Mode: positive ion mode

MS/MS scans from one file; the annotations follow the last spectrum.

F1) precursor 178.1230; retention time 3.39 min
178.123 100 C11H16NO+ (precursor)
137.096 16 C9H13O+ (C2H3N lost)
131.975 16
121.065 20 C8H9O+ (C3H7N lost)
120.963 7
119.049 51 C8H7O+ (C3H9N lost)
113.963 6
91.054 18 C7H7+ (C4H9NO lost)
89.060 22
88.022 24
73.029 9
69.087 5
62.893 6
58.066 17 C3H8N+
55.077 6
55.055 6 C4H7+
50.055 6
F2) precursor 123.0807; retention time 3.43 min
123.081 57 C8H11O+ (precursor)
100.024 8
96.045 3
95.086 3
88.023 52
81.070 3
81.015 2
79.018 100 C5H3O+ (C3H8 lost)
70.013 20
56.965 13
F3) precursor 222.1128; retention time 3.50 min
222.113 100 C12H16NO3+ (precursor)
200.973 16
178.123 45 C11H16NO+ (CO2 lost)
177.957 11
165.055 33 C9H9O3+ (C3H7N lost)
163.039 11 C9H7O3+ (C3H9N lost)
159.969 21
156.983 8
155.975 26
141.959 35
137.965 6
135.044 10 C8H7O2+ (C4H9NO lost)
131.975 7
123.081 5 C8H11O+ (C4H5NO2 lost)
121.065 16 C8H9O+
119.049 63 C8H7O+
113.964 32
93.070 25 C7H9+
91.054 19 C7H7+
79.054 8 C6H7+
60.081 6 C3H10N+
58.066 61 C3H8N+

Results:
F1 (178.1230): Composition C11H16NO+; not identified further.
F2 (123.0807): Ion C8H11O+, likely [M+H]+ of C8H10O; structure open.
F3 (222.1128): Composition C12H16NO3+; not identified further.
